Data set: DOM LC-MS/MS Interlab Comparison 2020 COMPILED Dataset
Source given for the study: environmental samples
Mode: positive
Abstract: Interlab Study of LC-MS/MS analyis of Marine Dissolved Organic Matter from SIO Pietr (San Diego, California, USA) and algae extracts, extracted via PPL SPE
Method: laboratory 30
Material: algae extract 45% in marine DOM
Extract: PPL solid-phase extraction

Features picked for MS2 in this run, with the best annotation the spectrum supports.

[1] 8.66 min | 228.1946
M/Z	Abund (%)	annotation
55.0543	15	C4H7+ (loss of C9H19NO2)
57.0698	5	C4H9+ (loss of C9H17NO2)
67.0540	25	C5H7+ (loss of C8H19NO2)
69.0696	21	C5H9+ (loss of C8H17NO2)
71.0486	5	C4H7O+ (loss of C9H19NO)
79.0537	5	C6H7+ (loss of C7H19NO2)
81.0694	40	C6H9+ (loss of C7H17NO2)
83.0850	43	C6H11+ (loss of C7H15NO2)
85.0644	9	C5H9O+ (loss of C8H17NO)
93.0694	11	C7H9+ (loss of C6H17NO2)
95.0850	100	C7H11+ (loss of C6H15NO2)
97.0642	9	C6H9O+ (loss of C7H17NO)
97.1006	31	C7H13+ (loss of C6H13NO2)
99.0800	4
105.0693	7	C8H9+ (loss of C5H17NO2)
107.0849	8	C8H11+ (loss of C5H15NO2)
109.1006	67	C8H13+ (loss of C5H13NO2)
111.0798	12	C7H11O+ (loss of C6H15NO)
111.1161	6	C8H15+ (loss of C5H11NO2)
119.0848	18	C9H11+ (loss of C4H15NO2)
121.1005	6	C9H13+ (loss of C4H13NO2)
123.0799	5	C8H11O+ (loss of C5H15NO)
123.1160	10	C9H15+ (loss of C4H11NO2)
125.0955	4	C8H13O+ (loss of C5H13NO)
133.1004	20	C10H13+ (loss of C3H13NO2)
135.1161	5	C10H15+ (loss of C3H11NO2)
137.0954	11
147.1160	11	C11H15+ (loss of C2H11NO2)
149.1316	5	C11H17+ (loss of C2H9NO2)
151.1111	6	C10H15O+ (loss of C3H11NO)
151.1474	11	C11H19+ (loss of C2H7NO2)
165.0899	4
175.1471	61	C13H19+ (loss of 2 H2O + NH3)
193.1577	30	C13H21O+ (loss of H2O + NH3)
211.1680	11	C13H23O2+ (loss of NH3)
228.1952	12	C13H26NO2+ precursor
Assignment: The ion is C13H26NO2+. Likely class: Fatty Acyls.

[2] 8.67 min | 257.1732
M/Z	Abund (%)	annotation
69.0696	2
81.0694	5	C6H9+ (loss of C8H16O4)
83.0849	3
91.0538	2
93.0693	2
95.0849	8	C7H11+ (loss of C7H14O4)
97.1005	2
105.0694	5	C8H9+ (loss of C6H16O4)
107.0848	3
109.0641	2
119.0849	9	C9H11+ (loss of C5H14O4)
121.1005	3
123.0798	5	C8H11O+ (loss of C6H14O3)
125.0955	2
133.1005	5	C10H13+ (loss of C4H12O4)
135.1160	3
137.0953	2
137.1317	4	C10H17+ (loss of C4H8O4)
145.1004	4
147.0799	2
147.1160	11	C11H15+ (loss of C3H10O4)
151.0746	4
161.1315	35	C12H17+ (loss of C2H8O4)
165.0903	2
165.1267	2
171.1158	4	C13H15+ (loss of CH10O4)
179.1420	47	C12H19O+ (loss of C2H6O3)
183.1370	5	C11H19O2+ (loss of C3H6O2)
189.1263	21	C13H17O+ (loss of CH8O3)
197.1527	2
207.1368	100	C13H19O2+ (loss of CH6O2)
211.1681	7	C13H23O2+ (loss of CH2O2)
221.1525	3
225.1472	17	C13H21O3+ (loss of CH4O)
239.1627	31	C14H23O3+ (loss of H2O)
243.1578	3
Assignment: The ion is C14H25O4+.

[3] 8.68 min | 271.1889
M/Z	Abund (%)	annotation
57.0335	8	C3H5O+
67.0540	2	C5H7+
69.0696	2	C5H9+
71.0487	2	C4H7O+
79.0540	2	C6H7+ (loss of C9H20O4)
81.0695	4	C6H9+ (loss of C9H18O4)
83.0849	3
85.0642	3	C5H9O+ (loss of C10H18O3)
91.0537	3	C7H7+ (loss of C8H20O4)
93.0695	3	C7H9+ (loss of C8H18O4)
95.0487	7	C6H7O+ (loss of C9H20O3)
95.0850	4	C7H11+ (loss of C8H16O4)
97.0643	2	C6H9O+ (loss of C9H18O3)
97.1008	2
105.0694	3	C8H9+ (loss of C7H18O4)
107.0850	5	C8H11+ (loss of C7H16O4)
109.0642	24	C7H9O+ (loss of C8H18O3)
109.1005	2	C8H13+ (loss of C7H14O4)
111.0799	3	C7H11O+ (loss of C8H16O3)
113.0590	8	C6H9O2+ (loss of C9H18O2)
119.0849	5	C9H11+ (loss of C6H16O4)
121.1003	3	C9H13+ (loss of C6H14O4)
123.0797	5	C8H11O+ (loss of C7H16O3)
125.0954	2	C8H13O+ (loss of C7H14O3)
133.1003	3	C10H13+ (loss of C5H14O4)
147.1161	4	C11H15+ (loss of C4H12O4)
149.0953	3	C10H13O+ (loss of C5H14O3)
165.1265	3	C11H17O+ (loss of C4H10O3)
175.1473	4	C13H19+ (loss of C2H8O4)
185.1315	3
193.1581	2	C13H21O+ (loss of C2H6O3)
203.1421	4	C14H19O+ (loss of CH8O3)
211.1680	3
221.1524	64	C14H21O2+ (loss of CH6O2)
239.1628	100	C14H23O3+ (loss of CH4O)
253.1785	8	C15H25O3+ (loss of H2O)
Assignment: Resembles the [M+H]+ spectrum of a known compound (CCCCCCC1OC23OC1CCC2CCC(O)C3O, m/z 285.2060); the precursor differs by -CH2. So [M+H]+ of C15H26O4. Treat the relationship as a lead only.

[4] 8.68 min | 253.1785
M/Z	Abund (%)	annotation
57.0335	17	C3H5O+ (loss of C12H20O2)
67.0540	8	C5H7+ (loss of C10H18O3)
69.0696	9	C5H9+ (loss of C10H16O3)
81.0695	16	C6H9+ (loss of C9H16O3)
83.0850	9	C6H11+ (loss of C9H14O3)
85.0643	8	C5H9O+ (loss of C10H16O2)
93.0695	13	C7H9+ (loss of C8H16O3)
95.0486	13	C6H7O+ (loss of C9H18O2)
95.0850	17	C7H11+ (loss of C8H14O3)
97.0643	7	C6H9O+ (loss of C9H16O2)
97.1007	7	C7H13+ (loss of C8H12O3)
98.9836	84
105.0694	8	C8H9+ (loss of C7H16O3)
107.0850	13	C8H11+ (loss of C7H14O3)
109.0642	54	C7H9O+ (loss of C8H16O2)
109.1006	14	C8H13+ (loss of C7H12O3)
111.0799	10	C7H11O+ (loss of C8H14O2)
119.0849	18	C9H11+ (loss of C6H14O3)
121.1005	12	C9H13+ (loss of C6H12O3)
123.0797	15	C8H11O+ (loss of C7H14O2)
125.0955	8	C8H13O+ (loss of C7H12O2)
133.1005	12	C10H13+ (loss of C5H12O3)
137.0954	8	C9H13O+ (loss of C6H12O2)
147.1161	13	C11H15+ (loss of C4H10O3)
149.0953	8	C10H13O+ (loss of C5H12O2)
161.1317	8	C12H17+ (loss of C3H8O3)
165.1266	7	C11H17O+ (loss of C4H8O2)
175.1471	13	C13H19+ (loss of C2H6O3)
185.1318	7	C14H17+ (loss of CH8O3)
189.1625	7	C14H21+ (loss of CH2O2 + H2O)
193.1574	7	C13H21O+ (loss of C2H4O2)
203.1422	12	C14H19O+ (loss of CH6O2)
221.1162	11
221.1524	100	C14H21O2+ (loss of CH4O)
235.1678	15	C15H23O2+ (loss of H2O)
253.1789	36	C15H25O3+ precursor
Assignment: The ion is C15H25O3+.

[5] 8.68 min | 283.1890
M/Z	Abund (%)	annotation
67.0540	14	C5H7+
69.0695	14	C5H9+
81.0695	26	C6H9+
83.0487	16	C5H7O+
83.0850	11	C6H11+
93.0693	26	C7H9+ (loss of C9H18O4)
95.0850	41	C7H11+ (loss of C9H16O4)
97.0643	16	C6H9O+ (loss of C10H18O3)
107.0850	20	C8H11+ (loss of C8H16O4)
109.0642	11	C7H9O+ (loss of C9H18O3)
109.1006	23	C8H13+ (loss of C8H14O4)
111.0434	54	C6H7O2+ (loss of C10H20O2)
113.0591	10	C6H9O2+ (loss of C10H18O2)
121.0641	46	C8H9O+ (loss of C8H18O3)
121.1004	31	C9H13+ (loss of C7H14O4)
123.0798	10	C8H11O+ (loss of C8H16O3)
125.0590	17	C7H9O2+ (loss of C9H18O2)
131.0849	11	C10H11+ (loss of C6H16O4)
135.0798	13	C9H11O+ (loss of C7H16O3)
135.1162	15	C10H15+ (loss of C6H12O4)
139.0746	11	C8H11O2+ (loss of C8H16O2)
145.1005	10	C11H13+ (loss of C5H14O4)
149.0953	93	C10H13O+ (loss of C6H14O3)
163.1472	15	C12H19+ (loss of C4H8O4)
173.1319	10	C13H17+ (loss of C3H10O4)
177.1629	14	C13H21+ (loss of C3H6O4)
181.1577	48	C12H21O+ (loss of C4H6O3)
187.1470	19	C14H19+ (loss of C2H8O4)
195.1733	63	C13H23O+ (loss of C3H4O3)
205.1578	15	C14H21O+ (loss of C2H6O3)
215.1417	10	C15H19O+ (loss of CH8O3)
223.1676	42	C14H23O2+ (loss of C2H4O2)
233.1522	17	C15H21O2+ (loss of CH6O2)
251.1627	73	C15H23O3+ (loss of CH4O)
265.1783	17	C16H25O3+ (loss of H2O)
269.1733	100	C15H25O4+ (loss of CH2)
Assignment: The ion is C16H27O4+.

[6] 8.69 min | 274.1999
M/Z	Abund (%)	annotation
57.0699	2
67.0542	2
81.0695	5	C6H9+ (loss of C8H19NO4)
83.0849	2
93.0695	2
95.0849	8	C7H11+ (loss of C7H17NO4)
97.1005	2
105.0694	3
107.0848	3
109.0640	2
109.1009	5	C8H13+ (loss of C6H15NO4)
111.0433	3
119.0847	6	C9H11+ (loss of C5H17NO4)
121.1005	2
123.0798	4
133.1006	4	C10H13+ (loss of C4H15NO4)
135.0797	5	C9H11O+ (loss of C5H17NO3)
135.1161	2
136.0831	6
137.0956	2
137.1314	2
141.0906	2
147.1160	10	C11H15+ (loss of C3H13NO4)
161.1316	30	C12H17+ (loss of C2H11NO4)
171.1159	2
179.1421	36	C12H19O+ (loss of C2H9NO3)
189.1261	19	C13H17O+ (loss of CH11NO3)
197.1525	9	C12H21O2+ (loss of C2H7NO2)
207.1369	100	C13H19O2+ (loss of CH9NO2)
211.1676	9	C13H23O2+ (loss of CH5NO2)
221.1522	5	C14H21O2+ (loss of 2 H2O + NH3)
225.1470	12	C13H21O3+ (loss of CH7NO)
239.1628	54	C14H23O3+ (loss of H2O + NH3)
243.1580	49	C13H23O4+ (loss of CH5N)
256.1711	2
257.1735	19	C14H25O4+ (loss of NH3)
Assignment: The ion is C14H28NO4+.

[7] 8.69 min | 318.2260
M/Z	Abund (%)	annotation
55.0180	2
81.0695	4
93.0694	3
95.0850	6	C7H11+
97.0642	2
101.0591	2
107.0849	2
109.1007	3
111.0435	12	C6H7O2+
113.0591	12	C6H9O2+
121.1006	3
125.0589	2
131.0846	2
133.1004	2
135.0798	2
135.1161	2
139.0749	2
149.0959	2
153.0902	2
163.1471	3
173.1315	3
177.1625	3
181.1576	7	C12H21O+ (loss of C4H11NO4)
187.1471	4
191.1421	3
195.1734	15	C13H23O+ (loss of C3H9NO4)
197.1321	2
205.1579	4
209.1523	2
215.1419	3
219.1371	2
223.1680	16	C14H23O2+ (loss of C2H9NO3)
233.1521	5	C15H21O2+ (loss of CH11NO3)
251.1628	32	C15H23O3+ (loss of CH9NO2)
269.1734	100	C15H25O4+ (loss of CH7NO)
283.1893	15	C16H27O4+ (loss of H2O + NH3)
Assignment: The ion is C16H32NO5+.

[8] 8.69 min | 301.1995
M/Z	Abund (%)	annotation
67.0540	4	C5H7+
69.0696	4	C5H9+
81.0695	9	C6H9+
83.0486	5	C5H7O+
85.0280	3
93.0694	6	C7H9+
95.0850	11	C7H11+
97.0643	5	C6H9O+
107.0849	6	C8H11+ (loss of C8H18O5)
109.1007	6	C8H13+ (loss of C8H16O5)
111.0435	21	C6H7O2+ (loss of C10H22O3)
113.0590	8	C6H9O2+ (loss of C10H20O3)
119.0849	3
121.1005	9	C9H13+ (loss of C7H16O5)
125.0590	6	C7H9O2+ (loss of C9H20O3)
131.0849	4
135.0798	4	C9H11O+ (loss of C7H18O4)
135.1161	4	C10H15+ (loss of C6H14O5)
139.0747	3
145.1004	3
149.0953	5	C10H13O+ (loss of C6H16O4)
153.0901	4
163.1471	5	C12H19+ (loss of C4H10O5)
173.1317	5	C13H17+ (loss of C3H12O5)
177.1629	5	C13H21+ (loss of C3H8O5)
181.1578	21	C12H21O+ (loss of C4H8O4)
187.1472	6	C14H19+ (loss of C2H10O5)
195.1734	22	C13H23O+ (loss of C3H6O4)
197.1315	3
205.1575	5	C14H21O+ (loss of C2H8O4)
215.1420	4	C15H19O+ (loss of CH10O4)
223.1679	19	C14H23O2+ (loss of C2H6O3)
233.1524	6	C15H21O2+ (loss of CH8O3)
240.2306	5
251.1629	35	C15H23O3+ (loss of CH6O2)
269.1735	100	C15H25O4+ (loss of CH4O)
Assignment: C16H29O5+; most likely C16H28O5 as [M+H]+. No structure assigned.

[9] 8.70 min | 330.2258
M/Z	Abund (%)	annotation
81.0694	4	C6H9+
93.0694	3
95.0850	5	C7H11+
97.0643	4
97.1008	5	C7H13+
98.9837	50
99.0435	18	C5H7O2+
107.0849	5	C8H11+
109.1007	4	C8H13+
111.0434	6	C6H7O2+
111.0798	11	C7H11O+
119.0847	4
121.1005	5	C9H13+
125.0955	8	C8H13O+
133.1005	3
135.0800	3
147.1159	3
149.0591	6	C9H9O2+ (loss of C8H23NO3)
151.1110	7	C10H15O+ (loss of C7H17NO4)
153.0901	4
161.0950	4
174.9911	4
176.9879	5
179.1422	4
185.1316	5	C14H17+ (loss of C3H15NO5)
199.1471	9	C15H19+ (loss of C2H13NO5)
203.1263	8	C10H19O4+ (loss of C7H13NO)
209.1317	6
217.1577	8	C15H21O+ (loss of C2H11NO4)
227.1417	9	C16H19O+ (loss of CH13NO4)
235.1679	34	C15H23O2+ (loss of C2H9NO3)
245.1523	21	C16H21O2+ (loss of CH11NO3)
253.1783	9	C15H25O3+ (loss of C2H7NO2)
263.1628	100	C16H23O3+ (loss of CH9NO2)
281.1733	80	C16H25O4+ (loss of CH7NO)
295.1890	4	C17H27O4+ (loss of H2O + NH3)
Assignment: C17H32NO5+; most likely C17H28O5 as [M+NH4]+. No structure assigned.

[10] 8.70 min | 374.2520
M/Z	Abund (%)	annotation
67.0539	5	C5H7+
81.0695	14	C6H9+
93.0694	8	C7H9+
95.0486	7	C6H7O+
95.0849	13	C7H11+
97.0642	6	C6H9O+
107.0850	9	C8H11+
109.1006	9	C8H13+
111.0800	6	C7H11O+
119.0848	7	C9H11+
121.1006	8	C9H13+
125.0589	6	C7H9O2+
129.0538	8	C6H9O3+
133.1005	11	C10H13+
135.0801	6	C9H11O+
135.1162	10	C10H15+
137.0957	5	C9H13O+
149.0952	6	C10H13O+
151.1111	8	C10H15O+
153.0899	6	C9H13O2+
165.0901	7	C10H13O2+
167.1057	6	C10H15O2+
187.1474	7	C14H19+ (loss of C5H17NO6)
211.1472	10	C16H19+ (loss of C3H17NO6)
229.1574	14	C16H21O+ (loss of C3H15NO5)
247.1680	80	C16H23O2+ (loss of C3H13NO4)
249.1827	7	C16H25O2+ (loss of C3H11NO4)
261.1837	20	C17H25O2+ (loss of C2H11NO4)
265.1788	15	C16H25O3+ (loss of C3H11NO3)
275.1627	10	C17H23O3+ (loss of C2H13NO3)
279.1945	24	C17H27O3+ (loss of C2H9NO3)
289.1785	100	C18H25O3+ (loss of CH11NO3)
293.1732	20	C17H25O4+ (loss of C2H11NO2)
307.1890	27	C18H27O4+ (loss of CH9NO2)
321.2047	38	C19H29O4+ (loss of 2 H2O + NH3)
325.1990	18	C18H29O5+ (loss of CH7NO)
Assignment: C19H36NO6+; most likely C19H32O6 as [M+NH4]+. No structure assigned.

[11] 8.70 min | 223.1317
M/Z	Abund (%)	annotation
55.0179	8	C3H3O+ (loss of C10H16O2)
67.0540	9	C5H7+ (loss of C8H12O3)
69.0696	6	C5H9+ (loss of C8H10O3)
71.0488	5	C4H7O+ (loss of C9H12O2)
79.0538	8	C6H7+ (loss of C7H12O3)
81.0694	18	C6H9+ (loss of C7H10O3)
83.0487	22	C5H7O+ (loss of C8H12O2)
83.0850	6	C6H11+ (loss of C7H8O3)
93.0694	19	C7H9+ (loss of C6H10O3)
95.0486	11	C6H7O+ (loss of C7H12O2)
95.0850	17	C7H11+ (loss of C6H8O3)
97.0643	29	C6H9O+ (loss of C7H10O2)
107.0849	12	C8H11+ (loss of C5H8O3)
109.1006	8	C8H13+ (loss of C5H6O3)
111.0798	8	C7H11O+ (loss of C6H8O2)
113.0590	17	C6H9O2+ (loss of C7H10O)
121.0641	5	C8H9O+ (loss of C5H10O2)
121.1005	5	C9H13+ (loss of C4H6O3)
125.0590	28	C7H9O2+ (loss of C6H10O)
131.0848	5	C10H11+ (loss of C3H8O3)
133.1003	5	C10H13+ (loss of C3H6O3)
135.1161	22	C10H15+ (loss of C3H4O3)
139.0746	5	C8H11O2+ (loss of C5H8O)
145.1004	8	C11H13+ (loss of C2H6O3)
149.1317	5	C11H17+ (loss of C2H2O3)
153.1265	100	C10H17O+ (loss of C3H2O2)
159.1159	10	C12H15+ (loss of CH2O2 + H2O)
163.1108	12	C11H15O+ (loss of C2H4O2)
165.1266	5	C11H17O+ (loss of C2H2O2)
167.1422	6	C11H19O+ (loss of C2O2)
169.1002	7	C13H13+ (loss of 3 H2O)
177.1264	20	C12H17O+ (loss of CH2O2)
181.1212	6	C11H17O2+ (loss of C2H2O)
187.1107	13	C13H15O+ (loss of 2 H2O)
205.1212	27	C13H17O2+ (loss of H2O)
223.1300	27	C13H19O3+ precursor
Assignment: The ion is C13H19O3+.

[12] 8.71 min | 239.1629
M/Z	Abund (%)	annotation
57.0335	12	C3H5O+ (loss of C11H18O2)
67.0540	9	C5H7+ (loss of C9H16O3)
69.0696	11	C5H9+ (loss of C9H14O3)
71.0488	46	C4H7O+ (loss of C10H16O2)
81.0695	22	C6H9+ (loss of C8H14O3)
83.0850	12	C6H11+ (loss of C8H12O3)
93.0695	11	C7H9+ (loss of C7H14O3)
95.0487	9	C6H7O+ (loss of C8H16O2)
95.0849	17	C7H11+ (loss of C7H12O3)
105.0694	10	C8H9+ (loss of C6H14O3)
107.0850	16	C8H11+ (loss of C6H12O3)
109.0643	25	C7H9O+ (loss of C7H14O2)
109.1006	10	C8H13+ (loss of C6H10O3)
111.0436	8	C6H7O2+ (loss of C8H16O)
111.0799	8	C7H11O+ (loss of C7H12O2)
119.0849	18	C9H11+ (loss of C5H12O3)
121.1004	11	C9H13+ (loss of C5H10O3)
123.0435	9	C7H7O2+ (loss of C7H16O)
123.0798	44	C8H11O+ (loss of C6H12O2)
133.1005	19	C10H13+ (loss of C4H10O3)
137.0955	8	C9H13O+ (loss of C5H10O2)
139.1110	12	C9H15O+ (loss of C5H8O2)
147.1161	7	C11H15+ (loss of C3H8O3)
151.1109	14	C10H15O+ (loss of C4H8O2)
161.1316	33	C12H17+ (loss of C2H6O3)
165.0902	8	C10H13O2+ (loss of C4H10O)
165.1269	9	C11H17O+ (loss of C3H6O2)
175.1471	13	C13H19+ (loss of CH2O2 + H2O)
179.1058	23	C11H15O2+ (loss of C3H8O)
179.1419	19	C12H19O+ (loss of C2H4O2)
189.1267	13	C13H17O+ (loss of CH6O2)
193.1575	14	C13H21O+ (loss of CH2O2)
207.1370	59	C13H19O2+ (loss of CH4O)
211.1681	40	C13H23O2+ (loss of CO)
221.1525	34	C14H21O2+ (loss of H2O)
239.1625	100	C14H23O3+ precursor
Assignment: The ion is C14H23O3+.

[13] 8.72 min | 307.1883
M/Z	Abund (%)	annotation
59.0491	6	C3H7O+
69.0696	4	C5H9+
81.0694	7	C6H9+
93.0694	5	C7H9+
95.0487	4	C6H7O+
95.0850	8	C7H11+
99.0435	12	C5H7O2+
105.0694	4	C8H9+
107.0848	7	C8H11+
109.0642	7	C7H9O+ (loss of C11H18O3)
109.1006	6	C8H13+ (loss of C10H14O4)
111.0434	4	C6H7O2+ (loss of C12H20O2)
119.0849	7	C9H11+ (loss of C9H16O4)
121.1006	7	C9H13+ (loss of C9H14O4)
123.0797	7	C8H11O+ (loss of C10H16O3)
131.0849	4	C10H11+ (loss of C8H16O4)
133.1004	5	C10H13+ (loss of C8H14O4)
135.0799	6	C9H11O+ (loss of C9H16O3)
135.1162	6	C10H15+ (loss of C8H12O4)
145.1006	5	C11H13+ (loss of C7H14O4)
147.1163	4	C11H15+ (loss of C7H12O4)
149.0953	4	C10H13O+ (loss of C8H14O3)
161.0952	5	C11H13O+ (loss of C7H14O3)
163.1108	7	C11H15O+ (loss of C7H12O3)
169.0851	4	C9H13O3+ (loss of C9H14O)
191.1422	9	C13H19O+ (loss of C5H8O3)
205.1211	6	C13H17O2+ (loss of C5H10O2)
219.1368	43	C14H19O2+ (loss of C4H8O2)
247.1311	18	C15H19O3+ (loss of C3H8O)
247.1679	6	C16H23O2+ (loss of C2H4O2)
261.1841	6	C17H25O2+ (loss of CH2O2)
271.1682	5	C18H23O2+ (loss of 2 H2O)
275.1632	5	C17H23O3+ (loss of CH4O)
275.1990	7
289.1786	19	C18H25O3+ (loss of H2O)
307.1875	100	C18H27O4+ precursor
Assignment: The ion is C18H27O4+. May be an in-source fragment.

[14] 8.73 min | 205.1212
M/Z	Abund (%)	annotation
67.0538	2	C5H7+ (loss of C8H10O2)
79.0537	2	C6H7+ (loss of C7H10O2)
81.0695	8	C6H9+ (loss of C7H8O2)
83.0487	2	C5H7O+ (loss of C8H10O)
91.0537	3	C7H7+ (loss of C6H10O2)
93.0694	6	C7H9+ (loss of C6H8O2)
95.0851	3	C7H11+ (loss of C6H6O2)
97.0645	2	C6H9O+ (loss of C7H8O)
105.0693	3	C8H9+ (loss of C5H8O2)
107.0850	4	C8H11+ (loss of C5H6O2)
109.0642	3	C7H9O+ (loss of C6H8O)
117.0692	4	C9H9+ (loss of C4H8O2)
119.0849	4	C9H11+ (loss of C4H6O2)
121.0641	3	C8H9O+ (loss of C5H8O)
121.1006	5	C9H13+ (loss of C4H4O2)
125.0590	8	C7H9O2+ (loss of C6H8)
131.0849	7	C10H11+ (loss of C3H6O2)
133.1005	3	C10H13+ (loss of C3H4O2)
135.0799	3	C9H11O+ (loss of C4H6O)
135.1161	4	C10H15+ (loss of C3H2O2)
145.0643	2	C10H9O+ (loss of C3H8O)
145.1004	15	C11H13+ (loss of C2H4O2)
147.1160	2	C11H15+ (loss of C2H2O2)
149.0228	5
149.0590	4	C9H9O2+ (loss of C4H8)
149.0953	2	C10H13O+ (loss of C3H4O)
149.1319	3	C11H17+ (loss of C2O2)
159.1160	15	C12H15+ (loss of CH2O2)
161.0958	2	C11H13O+ (loss of C2H4O)
163.0745	2	C10H11O2+ (loss of C3H6)
163.1108	12	C11H15O+ (loss of C2H2O)
169.1005	5	C13H13+ (loss of 2 H2O)
177.1265	46	C12H17O+ (loss of CO)
187.1108	20	C13H15O+ (loss of H2O)
187.1466	2
205.1212	100	C13H17O2+ precursor
Assignment: The ion is C13H17O2+.

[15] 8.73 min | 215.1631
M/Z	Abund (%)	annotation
55.0542	5	C4H7+ (loss of C8H16O3)
57.0335	100	C3H5O+ (loss of C9H18O2)
59.0491	6	C3H7O+ (loss of C9H16O2)
67.0540	12	C5H7+ (loss of C7H16O3)
69.0696	6	C5H9+ (loss of C7H14O3)
71.0487	4
73.0644	4
79.0536	2
81.0694	72	C6H9+ (loss of C6H14O3)
83.0850	8	C6H11+ (loss of C6H12O3)
85.0643	13	C5H9O+ (loss of C7H14O2)
91.0537	6	C7H7+ (loss of C5H16O3)
93.0694	17	C7H9+ (loss of C5H14O3)
95.0850	55	C7H11+ (loss of C5H12O3)
97.0642	3
97.1006	19	C7H13+ (loss of C5H10O3)
99.0798	6	C6H11O+ (loss of C6H12O2)
105.0693	10	C8H9+ (loss of C4H14O3)
107.0850	9	C8H11+ (loss of C4H12O3)
109.0641	2
109.1006	8	C8H13+ (loss of C4H10O3)
111.0798	10	C7H11O+ (loss of C5H12O2)
119.0849	10	C9H11+ (loss of C3H12O3)
121.1004	7	C9H13+ (loss of C3H10O3)
123.1161	13	C9H15+ (loss of C3H8O3)
127.1109	2
137.1318	92	C10H17+ (loss of C2H6O3)
147.1160	58	C11H15+ (loss of CH8O3)
155.1420	15	C10H19O+ (loss of C2H4O2)
159.1161	2
165.1265	22	C11H17O+ (loss of CH6O2)
169.1000	2
183.1370	14	C11H19O2+ (loss of CH4O)
187.1107	3
197.0950	2
201.1474	76	C11H21O3+ (loss of CH2)
Assignment: C12H23O3+; most likely C12H22O3 as [M+H]+. No structure assigned.

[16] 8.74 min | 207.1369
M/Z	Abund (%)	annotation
67.0540	4
71.0489	4
79.0537	3
81.0694	6	C6H9+ (loss of C7H10O2)
84.9592	5
85.0643	60	C5H9O+ (loss of C8H10O)
91.0536	4
93.0694	10	C7H9+ (loss of C6H10O2)
95.0486	17	C6H7O+ (loss of C7H12O)
95.0850	8	C7H11+ (loss of C6H8O2)
105.0693	8	C8H9+ (loss of C5H10O2)
107.0849	60	C8H11+ (loss of C5H8O2)
109.0642	5	C7H9O+ (loss of C6H10O)
109.1006	4	C8H13+ (loss of C5H6O2)
111.0798	9	C7H11O+ (loss of C6H8O)
119.0849	13	C9H11+ (loss of C4H8O2)
121.1005	13	C9H13+ (loss of C4H6O2)
123.0799	6	C8H11O+ (loss of C5H8O)
123.1161	4	C9H15+ (loss of C4H4O2)
125.0954	4
131.0848	12	C10H11+ (loss of C3H8O2)
133.1004	7	C10H13+ (loss of C3H6O2)
135.1159	3
137.0952	6	C9H13O+ (loss of C4H6O)
145.1008	3
147.0799	5	C10H11O+ (loss of C3H8O)
147.1160	25	C11H15+ (loss of C2H4O2)
149.0953	100	C10H13O+ (loss of C3H6O)
149.1315	12	C11H17+ (loss of C2H2O2)
161.1315	10	C12H17+ (loss of CH2O2)
165.1266	8	C11H17O+ (loss of C2H2O)
171.1160	5	C13H15+ (loss of 2 H2O)
179.1421	7	C12H19O+ (loss of CO)
189.1264	15	C13H17O+ (loss of H2O)
189.1624	5
207.1367	42	C13H19O2+ precursor
Assignment: The ion is C13H19O2+.

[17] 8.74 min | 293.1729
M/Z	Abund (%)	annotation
67.0540	5	C5H7+
69.0695	4	C5H9+
81.0694	7	C6H9+
83.0851	4	C6H11+
93.0694	5	C7H9+
95.0850	9	C7H11+ (loss of C10H14O4)
105.0694	5	C8H9+ (loss of C9H16O4)
107.0850	7	C8H11+ (loss of C9H14O4)
109.0643	4
109.1006	10	C8H13+ (loss of C9H12O4)
111.0799	4
119.0848	8	C9H11+ (loss of C8H14O4)
121.1004	8	C9H13+ (loss of C8H12O4)
123.0796	6	C8H11O+ (loss of C9H14O3)
125.0590	8	C7H9O2+ (loss of C10H16O2)
131.0849	5	C10H11+ (loss of C7H14O4)
133.1005	7	C10H13+ (loss of C7H12O4)
135.0797	4
135.1161	4	C10H15+ (loss of C7H10O4)
137.0955	5	C9H13O+ (loss of C8H12O3)
145.1003	4	C11H13+ (loss of C6H12O4)
147.1161	5	C11H15+ (loss of C6H10O4)
149.0589	17	C9H9O2+ (loss of C8H16O2)
149.0952	5	C10H13O+ (loss of C7H12O3)
151.1110	4
159.1159	4	C12H15+ (loss of C5H10O4)
163.0744	4	C10H11O2+ (loss of C7H14O2)
173.1317	5	C13H17+ (loss of C4H8O4)
187.1467	4	C14H19+ (loss of C3H6O4)
215.1419	9	C15H19O+ (loss of C2H6O3)
233.1523	25	C15H21O2+ (loss of C2H4O2)
243.1367	8	C16H19O2+ (loss of CH6O2)
261.1472	100	C16H21O3+ (loss of CH4O)
275.1629	6	C17H23O3+ (loss of H2O)
275.1990	9
293.1721	38	C17H25O4+ precursor
Assignment: The ion is C17H25O4+.

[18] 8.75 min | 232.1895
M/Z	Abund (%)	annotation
57.0335	19	C3H5O+ (loss of C9H21NO2)
59.0491	1
67.0540	2
69.0696	1
73.0645	1
81.0695	15	C6H9+ (loss of C6H17NO3)
83.0852	1
85.0644	2
91.0537	2
93.0693	4	C7H9+ (loss of C5H17NO3)
95.0850	10	C7H11+ (loss of C5H15NO3)
97.1007	3
99.0799	2
105.0694	2
107.0851	2
109.1006	2
111.0797	3
119.0848	2
121.1005	2
123.1161	3
137.1318	31	C10H17+ (loss of C2H9NO3)
147.1160	20	C11H15+ (loss of CH11NO3)
155.1421	6	C10H19O+ (loss of C2H7NO2)
165.1265	11	C11H17O+ (loss of CH9NO2)
183.1369	11	C11H19O2+ (loss of CH7NO)
201.1475	100	C11H21O3+ (loss of CH5N)
202.1511	1
215.1628	10	C12H23O3+ (loss of NH3)
Assignment: The ion is C12H26NO3+. Likely class: Fatty Acyls.
